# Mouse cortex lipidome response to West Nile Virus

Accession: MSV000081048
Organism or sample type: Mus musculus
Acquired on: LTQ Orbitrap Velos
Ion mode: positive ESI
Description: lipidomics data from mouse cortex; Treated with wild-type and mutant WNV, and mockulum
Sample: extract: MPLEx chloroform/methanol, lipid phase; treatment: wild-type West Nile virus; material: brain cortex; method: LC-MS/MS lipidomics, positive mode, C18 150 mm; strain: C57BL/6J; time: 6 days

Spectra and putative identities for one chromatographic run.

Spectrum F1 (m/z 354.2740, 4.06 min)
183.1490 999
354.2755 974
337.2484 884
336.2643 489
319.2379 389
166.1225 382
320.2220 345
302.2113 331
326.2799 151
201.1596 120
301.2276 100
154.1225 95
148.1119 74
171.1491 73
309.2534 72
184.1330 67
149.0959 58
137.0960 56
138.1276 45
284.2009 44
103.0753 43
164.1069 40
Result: C19H36N3O3+; most likely C19H35N3O3 as [M+H]+. No structure assigned.
Assigned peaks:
103.0753: C5H11O2+
137.0960: C9H13O+
138.1276: C9H16N+
148.1119: C10H14N+
149.0959: C10H13O+
154.1225: C9H16NO+
166.1225: C10H16NO+
171.1491: C9H19N2O+
183.1490: C10H19N2O+
184.1330: C10H18NO2+
201.1596: C10H21N2O2+
301.2276: C19H29N2O+ (2 H2O + NH3 lost)
309.2534: C18H33N2O2+ (CH3NO lost)
319.2379: C19H31N2O2+ (H2O + NH3 lost)
326.2799: C18H36N3O2+ (CO lost)
336.2643: C19H34N3O2+ (H2O lost)
337.2484: C19H33N2O3+ (NH3 lost)
354.2755: C19H36N3O3+ precursor

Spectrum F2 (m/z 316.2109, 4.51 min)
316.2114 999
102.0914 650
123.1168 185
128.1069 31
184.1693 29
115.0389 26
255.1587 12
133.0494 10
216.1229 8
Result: C16H30NO5+; most likely C16H29NO5 as [M+H]+. No structure assigned.
Assigned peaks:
102.0914: C5H12NO+
115.0389: C5H7O3+
123.1168: C9H15+
128.1069: C7H14NO+
184.1693: C11H22NO+
316.2114: C16H30NO5+ precursor
Chance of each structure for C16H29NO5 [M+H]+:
0.11 COC(=O)CCC(=O)OCCN1C(C)(C)CC(O)CC1(C)C
0.03 CC1(C)CC(OC(=O)CCCC(=O)O)CC(C)(C)N1CCO (in silico)
0.03 COC(=O)CCC(=O)OC1CC(C)(C)N(CCO)C(C)(C)C1 (in silico)
0.83 not listed

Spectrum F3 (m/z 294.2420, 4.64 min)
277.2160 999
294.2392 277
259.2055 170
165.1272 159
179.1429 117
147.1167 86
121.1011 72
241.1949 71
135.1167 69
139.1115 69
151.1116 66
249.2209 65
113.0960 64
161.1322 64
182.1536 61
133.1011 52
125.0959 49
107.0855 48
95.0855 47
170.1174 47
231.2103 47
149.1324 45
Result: The ion is C18H32NO2+.
Assigned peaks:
95.0855: C7H11+
107.0855: C8H11+
113.0960: C7H13O+
121.1011: C9H13+
125.0959: C8H13O+
133.1011: C10H13+
135.1167: C10H15+
139.1115: C9H15O+
147.1167: C11H15+
149.1324: C11H17+
151.1116: C10H15O+
161.1322: C12H17+
165.1272: C11H17O+
170.1174: C9H16NO2+
179.1429: C12H19O+
182.1536: C11H20NO+
231.2103: C17H27+ (CH5NO2 lost)
241.1949: C18H25+ (2 H2O + NH3 lost)
249.2209: C17H29O+ (CH3NO lost)
259.2055: C18H27O+ (H2O + NH3 lost)
277.2160: C18H29O2+ (NH3 lost)
294.2392: C18H32NO2+ precursor

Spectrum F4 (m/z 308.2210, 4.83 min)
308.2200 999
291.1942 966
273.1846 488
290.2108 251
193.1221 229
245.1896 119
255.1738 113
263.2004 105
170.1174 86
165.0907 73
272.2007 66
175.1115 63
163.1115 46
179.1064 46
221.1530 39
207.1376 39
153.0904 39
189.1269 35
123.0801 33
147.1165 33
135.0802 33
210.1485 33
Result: The ion is C18H30NO3+.
Assigned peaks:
163.1115: C11H15O+
165.0907: C10H13O2+
170.1174: C9H16NO2+
175.1115: C12H15O+
179.1064: C11H15O2+
193.1221: C12H17O2+
207.1376: C13H19O2+
221.1530: C14H21O2+ (C4H9NO lost)
245.1896: C17H25O+ (CH5NO2 lost)
255.1738: C18H23O+ (2 H2O + NH3 lost)
263.2004: C17H27O2+ (CH3NO lost)
272.2007: C18H26NO+ (2 H2O lost)
273.1846: C18H25O2+ (H2O + NH3 lost)
290.2108: C18H28NO2+ (H2O lost)
291.1942: C18H27O3+ (NH3 lost)
308.2200: C18H30NO3+ precursor

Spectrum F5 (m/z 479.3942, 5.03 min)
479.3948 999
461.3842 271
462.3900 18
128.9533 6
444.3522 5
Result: The ion is C27H51N4O3+.
Assigned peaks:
461.3842: C27H49N4O2+ (H2O lost)
479.3948: C27H51N4O3+ precursor
Chance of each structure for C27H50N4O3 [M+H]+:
0.24 CC(C)C(C1CC(N2CCC(CN3CCC(O)CC3)CC2)=NO1)C(CCCNC=O)C(C)(C)C
0.04 CC12CCC(O)CC1CCC1C2CCC2(C)C(CCCNOCCCCN=C(N)N)CCC12O
0.72 not listed

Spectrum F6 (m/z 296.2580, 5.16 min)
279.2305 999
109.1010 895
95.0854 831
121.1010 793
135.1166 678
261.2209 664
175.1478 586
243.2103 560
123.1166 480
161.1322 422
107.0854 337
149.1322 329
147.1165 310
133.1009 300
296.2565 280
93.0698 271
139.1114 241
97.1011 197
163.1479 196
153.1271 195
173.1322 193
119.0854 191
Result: The ion is C18H34NO2+.
Assigned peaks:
93.0698: C7H9+
95.0854: C7H11+
97.1011: C7H13+
107.0854: C8H11+
109.1010: C8H13+
119.0854: C9H11+
121.1010: C9H13+
123.1166: C9H15+
133.1009: C10H13+
135.1166: C10H15+
139.1114: C9H15O+
147.1165: C11H15+
149.1322: C11H17+
153.1271: C10H17O+
161.1322: C12H17+
163.1479: C12H19+
243.2103: C18H27+ (2 H2O + NH3 lost)
261.2209: C18H29O+ (H2O + NH3 lost)
279.2305: C18H31O2+ (NH3 lost)
296.2565: C18H34NO2+ precursor

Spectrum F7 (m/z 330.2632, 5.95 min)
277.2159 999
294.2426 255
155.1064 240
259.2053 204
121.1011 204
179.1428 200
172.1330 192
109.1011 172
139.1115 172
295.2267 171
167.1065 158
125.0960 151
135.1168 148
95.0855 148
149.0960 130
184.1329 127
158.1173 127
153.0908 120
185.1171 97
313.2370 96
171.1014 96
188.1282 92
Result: The ion is C18H36NO4+.
Assigned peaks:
95.0855: C7H11+
109.1011: C8H13+
121.1011: C9H13+
125.0960: C8H13O+
135.1168: C10H15+
139.1115: C9H15O+
149.0960: C10H13O+
153.0908: C9H13O2+
155.1064: C9H15O2+
158.1173: C8H16NO2+
167.1065: C10H15O2+
171.1014: C9H15O3+
172.1330: C9H18NO2+
179.1428: C12H19O+
184.1329: C10H18NO2+
185.1171: C10H17O3+
188.1282: C9H18NO3+
259.2053: C18H27O+ (H9NO3 lost)
277.2159: C18H29O2+ (2 H2O + NH3 lost)
294.2426: C18H32NO2+ (2 H2O lost)
295.2267: C18H31O3+ (H2O + NH3 lost)
313.2370: C18H33O4+ (NH3 lost)

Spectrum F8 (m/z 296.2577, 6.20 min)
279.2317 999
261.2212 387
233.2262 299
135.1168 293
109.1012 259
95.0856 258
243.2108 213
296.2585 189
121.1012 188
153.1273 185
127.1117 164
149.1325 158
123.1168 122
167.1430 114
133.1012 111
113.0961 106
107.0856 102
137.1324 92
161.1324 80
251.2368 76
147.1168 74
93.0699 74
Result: The ion is C18H34NO2+.
Assigned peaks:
93.0699: C7H9+
95.0856: C7H11+
107.0856: C8H11+
109.1012: C8H13+
113.0961: C7H13O+
121.1012: C9H13+
123.1168: C9H15+
127.1117: C8H15O+
133.1012: C10H13+
135.1168: C10H15+
137.1324: C10H17+
147.1168: C11H15+
149.1325: C11H17+
153.1273: C10H17O+
161.1324: C12H17+
167.1430: C11H19O+
233.2262: C17H29+ (CH5NO2 lost)
243.2108: C18H27+ (2 H2O + NH3 lost)
251.2368: C17H31O+ (CH3NO lost)
261.2212: C18H29O+ (H2O + NH3 lost)
279.2317: C18H31O2+ (NH3 lost)
296.2585: C18H34NO2+ precursor

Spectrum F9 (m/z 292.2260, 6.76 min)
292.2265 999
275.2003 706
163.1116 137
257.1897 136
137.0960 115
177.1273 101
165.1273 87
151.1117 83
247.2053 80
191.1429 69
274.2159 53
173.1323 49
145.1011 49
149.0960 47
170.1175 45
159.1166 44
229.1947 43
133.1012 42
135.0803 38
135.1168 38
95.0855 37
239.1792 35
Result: The ion is C18H30NO2+.
Assigned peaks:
95.0855: C7H11+
133.1012: C10H13+
135.0803: C9H11O+
135.1168: C10H15+
137.0960: C9H13O+
145.1011: C11H13+
149.0960: C10H13O+
151.1117: C10H15O+
159.1166: C12H15+
163.1116: C11H15O+
165.1273: C11H17O+
170.1175: C9H16NO2+
173.1323: C13H17+
177.1273: C12H17O+
191.1429: C13H19O+
229.1947: C17H25+ (CH5NO2 lost)
239.1792: C18H23+ (2 H2O + NH3 lost)
247.2053: C17H27O+ (CH3NO lost)
257.1897: C18H25O+ (H2O + NH3 lost)
274.2159: C18H28NO+ (H2O lost)
275.2003: C18H27O2+ (NH3 lost)
292.2265: C18H30NO2+ precursor

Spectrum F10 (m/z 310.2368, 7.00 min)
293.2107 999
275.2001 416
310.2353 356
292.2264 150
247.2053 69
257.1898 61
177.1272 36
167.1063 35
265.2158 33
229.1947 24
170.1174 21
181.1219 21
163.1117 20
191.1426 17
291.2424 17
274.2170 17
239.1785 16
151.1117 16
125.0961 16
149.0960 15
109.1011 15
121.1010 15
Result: The ion is C18H32NO3+.
Assigned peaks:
247.2053: C17H27O+ (CH5NO2 lost)
257.1898: C18H25O+ (2 H2O + NH3 lost)
275.2001: C18H27O2+ (H2O + NH3 lost)
292.2264: C18H30NO2+ (H2O lost)
293.2107: C18H29O3+ (NH3 lost)
310.2353: C18H32NO3+ precursor

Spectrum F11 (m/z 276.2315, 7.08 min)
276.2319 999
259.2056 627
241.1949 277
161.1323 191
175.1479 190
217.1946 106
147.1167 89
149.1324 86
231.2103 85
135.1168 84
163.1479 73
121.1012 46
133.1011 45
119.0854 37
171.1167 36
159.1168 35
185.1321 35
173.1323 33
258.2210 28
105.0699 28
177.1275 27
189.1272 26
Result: The ion is C18H30NO+.
Assigned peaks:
105.0699: C8H9+
119.0854: C9H11+
121.1012: C9H13+
133.1011: C10H13+
135.1168: C10H15+
147.1167: C11H15+
149.1324: C11H17+
159.1168: C12H15+
161.1323: C12H17+
163.1479: C12H19+
173.1323: C13H17+
175.1479: C13H19+
177.1275: C12H17O+ (C6H13N lost)
189.1272: C13H17O+ (C5H13N lost)
217.1946: C16H25+ (C2H5NO lost)
231.2103: C17H27+ (CH3NO lost)
241.1949: C18H25+ (H2O + NH3 lost)
258.2210: C18H28N+ (H2O lost)
259.2056: C18H27O+ (NH3 lost)
276.2319: C18H30NO+ precursor

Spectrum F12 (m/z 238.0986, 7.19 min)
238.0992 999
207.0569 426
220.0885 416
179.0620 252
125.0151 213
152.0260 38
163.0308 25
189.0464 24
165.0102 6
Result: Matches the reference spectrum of Ketamine. Formula C13H16ClNO, ion [M+H]+, structure CNC1(c2ccccc2Cl)CCCCC1=O.
Assigned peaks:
125.0151: C7H6Cl+ chlorobenzyl
152.0260: C8H7ClN+ (C5H10O lost)
163.0308: C10H8Cl+ (C3H9NO lost)
179.0620: C11H12Cl+ (C2H5NO lost)
189.0464: C12H10Cl+ (CH7NO lost)
207.0569: C12H12ClO+ (CH5N lost)
220.0885: C13H15ClN+ (H2O lost)
238.0992: C13H17ClNO+ precursor

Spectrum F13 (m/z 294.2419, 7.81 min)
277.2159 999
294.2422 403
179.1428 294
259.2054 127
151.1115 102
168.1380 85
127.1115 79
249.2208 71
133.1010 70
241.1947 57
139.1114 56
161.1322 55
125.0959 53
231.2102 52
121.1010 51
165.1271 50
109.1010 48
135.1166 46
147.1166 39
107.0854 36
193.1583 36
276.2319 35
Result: The ion is C18H32NO2+.
Assigned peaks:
109.1010: C8H13+
121.1010: C9H13+
125.0959: C8H13O+
127.1115: C8H15O+
133.1010: C10H13+
135.1166: C10H15+
139.1114: C9H15O+
151.1115: C10H15O+
161.1322: C12H17+
165.1271: C11H17O+
168.1380: C10H18NO+
179.1428: C12H19O+
231.2102: C17H27+ (CH5NO2 lost)
241.1947: C18H25+ (2 H2O + NH3 lost)
249.2208: C17H29O+ (CH3NO lost)
259.2054: C18H27O+ (H2O + NH3 lost)
277.2159: C18H29O2+ (NH3 lost)
294.2422: C18H32NO2+ precursor

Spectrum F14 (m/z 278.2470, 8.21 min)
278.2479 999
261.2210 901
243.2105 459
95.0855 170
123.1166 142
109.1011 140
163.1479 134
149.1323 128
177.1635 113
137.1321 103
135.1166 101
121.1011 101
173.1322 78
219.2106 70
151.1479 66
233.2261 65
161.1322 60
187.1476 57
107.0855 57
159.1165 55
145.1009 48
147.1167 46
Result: The ion is C18H32NO+.
Assigned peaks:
95.0855: C7H11+
107.0855: C8H11+
109.1011: C8H13+
121.1011: C9H13+
123.1166: C9H15+
135.1166: C10H15+
137.1321: C10H17+
145.1009: C11H13+
147.1167: C11H15+
149.1323: C11H17+
151.1479: C11H19+
161.1322: C12H17+
163.1479: C12H19+
177.1635: C13H21+
219.2106: C16H27+ (C2H5NO lost)
233.2261: C17H29+ (CH3NO lost)
243.2105: C18H27+ (H2O + NH3 lost)
261.2210: C18H29O+ (NH3 lost)
278.2479: C18H32NO+ precursor

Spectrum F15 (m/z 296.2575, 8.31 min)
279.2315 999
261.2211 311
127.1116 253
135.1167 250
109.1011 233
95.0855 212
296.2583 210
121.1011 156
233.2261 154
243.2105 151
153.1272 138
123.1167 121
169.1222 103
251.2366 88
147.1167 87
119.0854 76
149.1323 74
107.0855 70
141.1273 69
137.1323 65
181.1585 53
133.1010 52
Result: The ion is C18H34NO2+.
Assigned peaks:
95.0855: C7H11+
107.0855: C8H11+
109.1011: C8H13+
119.0854: C9H11+
121.1011: C9H13+
123.1167: C9H15+
127.1116: C8H15O+
133.1010: C10H13+
135.1167: C10H15+
137.1323: C10H17+
141.1273: C9H17O+
147.1167: C11H15+
149.1323: C11H17+
153.1272: C10H17O+
169.1222: C10H17O2+
181.1585: C12H21O+
233.2261: C17H29+ (CH5NO2 lost)
243.2105: C18H27+ (2 H2O + NH3 lost)
251.2366: C17H31O+ (CH3NO lost)
261.2211: C18H29O+ (H2O + NH3 lost)
279.2315: C18H31O2+ (NH3 lost)
296.2583: C18H34NO2+ precursor

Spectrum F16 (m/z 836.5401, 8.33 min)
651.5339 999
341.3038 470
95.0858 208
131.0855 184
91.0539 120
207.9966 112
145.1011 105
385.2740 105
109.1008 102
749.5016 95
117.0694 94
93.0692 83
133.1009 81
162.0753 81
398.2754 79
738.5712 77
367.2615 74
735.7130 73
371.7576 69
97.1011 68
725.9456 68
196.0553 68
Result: PS 40:6, C46H78NO10P, [M+H]+; phosphatidylserine by its class-specific fragments. Sum composition; the individual chains are not resolved.
Assigned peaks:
91.0539: C7H7+
93.0692: C7H9+
95.0858: C7H11+
97.1011: C7H13+
109.1008: C8H13+
117.0694: C9H9+
131.0855: C10H11+
133.1009: C10H13+
145.1011: C11H13+
162.0753: C6H12NO4+
341.3038: C21H41O3+
385.2740: C25H37O3+

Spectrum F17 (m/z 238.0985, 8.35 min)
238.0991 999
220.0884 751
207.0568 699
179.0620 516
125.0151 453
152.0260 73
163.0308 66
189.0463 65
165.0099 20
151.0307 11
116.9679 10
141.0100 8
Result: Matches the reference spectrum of Ketamine. Formula C13H16ClNO, ion [M+H]+, structure CNC1(c2ccccc2Cl)CCCCC1=O.
Assigned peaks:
125.0151: C7H6Cl+ chlorobenzyl
152.0260: C8H7ClN+ (C5H10O lost)
163.0308: C10H8Cl+ (C3H9NO lost)
179.0620: C11H12Cl+ (C2H5NO lost)
189.0463: C12H10Cl+ (CH7NO lost)
207.0568: C12H12ClO+ (CH5N lost)
220.0884: C13H15ClN+ (H2O lost)
238.0991: C13H17ClNO+ precursor

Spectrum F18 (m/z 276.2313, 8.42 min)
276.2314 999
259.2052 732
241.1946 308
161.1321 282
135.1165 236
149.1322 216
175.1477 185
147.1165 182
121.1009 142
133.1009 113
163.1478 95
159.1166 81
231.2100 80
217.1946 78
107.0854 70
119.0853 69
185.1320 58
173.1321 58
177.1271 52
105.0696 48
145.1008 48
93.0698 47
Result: The ion is C18H30NO+.
Assigned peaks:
93.0698: C7H9+
105.0696: C8H9+
107.0854: C8H11+
119.0853: C9H11+
121.1009: C9H13+
133.1009: C10H13+
135.1165: C10H15+
145.1008: C11H13+
147.1165: C11H15+
149.1322: C11H17+
159.1166: C12H15+
161.1321: C12H17+
163.1478: C12H19+
173.1321: C13H17+
175.1477: C13H19+
177.1271: C12H17O+ (C6H13N lost)
217.1946: C16H25+ (C2H5NO lost)
231.2100: C17H27+ (CH3NO lost)
241.1946: C18H25+ (H2O + NH3 lost)
259.2052: C18H27O+ (NH3 lost)
276.2314: C18H30NO+ precursor

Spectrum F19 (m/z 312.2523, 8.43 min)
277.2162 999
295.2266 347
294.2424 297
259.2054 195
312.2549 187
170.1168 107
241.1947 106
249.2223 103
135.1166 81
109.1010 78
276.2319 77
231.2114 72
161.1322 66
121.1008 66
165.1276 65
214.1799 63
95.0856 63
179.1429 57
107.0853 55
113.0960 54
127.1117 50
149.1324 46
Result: The ion is C18H34NO3+.
Assigned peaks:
95.0856: C7H11+
107.0853: C8H11+
109.1010: C8H13+
113.0960: C7H13O+
121.1008: C9H13+
127.1117: C8H15O+
135.1166: C10H15+
149.1324: C11H17+
161.1322: C12H17+
165.1276: C11H17O+
170.1168: C9H16NO2+
179.1429: C12H19O+
214.1799: C12H24NO2+ (C6H10O lost)
231.2114: C17H27+ (CH7NO3 lost)
241.1947: C18H25+ (H9NO3 lost)
259.2054: C18H27O+ (2 H2O + NH3 lost)
276.2319: C18H30NO+ (2 H2O lost)
277.2162: C18H29O2+ (H2O + NH3 lost)
294.2424: C18H32NO2+ (H2O lost)
295.2266: C18H31O3+ (NH3 lost)
312.2549: C18H34NO3+ precursor

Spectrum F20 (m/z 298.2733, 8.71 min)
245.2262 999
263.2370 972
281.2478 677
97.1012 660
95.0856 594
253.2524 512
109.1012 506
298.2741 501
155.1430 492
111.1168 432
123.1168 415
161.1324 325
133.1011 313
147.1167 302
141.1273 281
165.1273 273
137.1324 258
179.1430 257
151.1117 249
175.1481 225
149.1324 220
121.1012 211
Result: The ion is C18H36NO2+.
Assigned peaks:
95.0856: C7H11+
97.1012: C7H13+
109.1012: C8H13+
111.1168: C8H15+
121.1012: C9H13+
123.1168: C9H15+
133.1011: C10H13+
137.1324: C10H17+
141.1273: C9H17O+
147.1167: C11H15+
149.1324: C11H17+
151.1117: C10H15O+
155.1430: C10H19O+
161.1324: C12H17+
245.2262: C18H29+ (2 H2O + NH3 lost)
253.2524: C17H33O+ (CH3NO lost)
263.2370: C18H31O+ (H2O + NH3 lost)
281.2478: C18H33O2+ (NH3 lost)
298.2741: C18H36NO2+ precursor
Chance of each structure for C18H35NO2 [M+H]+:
0.13 CCCCCCCCCC(=O)CCCCCCCC(N)=O (in silico)
0.03 10-oxooctadecanamide, CCCCCCCCC(=O)CCCCCCCCC(N)=O
0.84 not listed
